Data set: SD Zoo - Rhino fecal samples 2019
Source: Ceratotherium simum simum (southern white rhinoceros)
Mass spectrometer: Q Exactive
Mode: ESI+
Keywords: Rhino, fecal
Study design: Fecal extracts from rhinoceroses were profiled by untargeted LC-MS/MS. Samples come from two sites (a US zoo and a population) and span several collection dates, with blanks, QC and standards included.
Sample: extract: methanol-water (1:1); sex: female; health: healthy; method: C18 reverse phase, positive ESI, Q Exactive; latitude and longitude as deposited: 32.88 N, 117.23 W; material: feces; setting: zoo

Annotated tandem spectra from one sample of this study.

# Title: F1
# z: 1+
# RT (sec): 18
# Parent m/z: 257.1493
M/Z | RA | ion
55.0548 | 15 | C4H7+
70.0653 | 14 | C4H8N+ loss of C8H13NO4
87.0442 | 16 | C4H7O2+ loss of C8H14N2O2
101.0597 | 16 | C5H9O2+ loss of C7H12N2O2
122.0713 | 18 | 
136.0616 | 20 | 
156.0654 | 25 | C7H10NO3+ loss of C5H11NO
196.8780 | 17 | 
198.8761 | 14 | 
257.1499 | 100 | C12H21N2O4+ (precursor)
ID: The ion is C12H21N2O4+. Another ion of the same compound would help confirm this.

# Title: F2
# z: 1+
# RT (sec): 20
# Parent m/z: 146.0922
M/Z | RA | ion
60.0561 | 17 | 
84.0809 | 17 | 
86.0601 | 49 | C4H8NO+ loss of CH4N2O
87.0441 | 72 | C4H7O2+ loss of CH5N3
104.0705 | 21 | C4H10NO2+ loss of CH2N2
111.0553 | 8 | C5H7N2O+ loss of H2O + NH3
122.0192 | 9 | 
124.0147 | 9 | 
128.0817 | 15 | C5H10N3O+ loss of H2O
146.0923 | 100 | C5H12N3O2+ (precursor)
ID: The ion is C5H12N3O2+. Class: Carboxylic acids and derivatives.

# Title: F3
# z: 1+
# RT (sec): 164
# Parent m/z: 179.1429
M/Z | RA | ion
91.0542 | 26 | C7H7+ loss of C5H12O
95.0855 | 55 | C7H11+ loss of C5H8O
105.0700 | 32 | C8H9+ loss of C4H10O
107.0855 | 26 | C8H11+ loss of C4H8O
119.0855 | 99 | C9H11+ loss of C3H8O
121.1011 | 47 | C9H13+ loss of C3H6O
123.0803 | 26 | C8H11O+ loss of C4H8
133.1009 | 37 | C10H13+ loss of C2H6O
161.1324 | 58 | C12H17+ loss of H2O
179.1428 | 100 | C12H19O+ (precursor)
ID: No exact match. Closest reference: 10-Hydroxydecanoic acid, O=C(O)CCCCCCCCCO ([M+H-2H2O]+ 153.1274), shifted by +26.0157 (+C2H2). (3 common, 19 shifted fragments) That gives C12H19O+. Likely change: C2H2 more (two carbons and a double bond). The link is tentative.

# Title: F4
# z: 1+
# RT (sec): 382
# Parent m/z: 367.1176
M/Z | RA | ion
123.0417 | 5 | 
137.0574 | 2 | 
179.0687 | 2 | 
237.1096 | 2 | 
313.0721 | 3 | 
334.0846 | 3 | 
337.0706 | 17 | C19H13O6+ loss of C2H6
338.0742 | 3 | 
352.0935 | 8 | C20H16O6+•
367.1180 | 100 | C21H19O6+ (precursor)
ID: Ion C21H19O6+, likely [M+H]+ of C21H18O6; structure open.
Structure candidates for C21H18O6 [M+H]+, most likely first: COc1c(-c2ccc(O)cc2)oc2cc3c(c(O)c2c1=O)C=CC(C)(C)O3: 0.16; COc1c(-c2ccc(O)cc2)oc2c3c(cc(O)c2c1=O)OC(C)(C)C=C3 (in silico): 0.14; COc1c2c(c3oc(Oc4ccccc4)cc(=O)c3c1O)C=CC(C)(C)O2: 0.04; other: 0.66
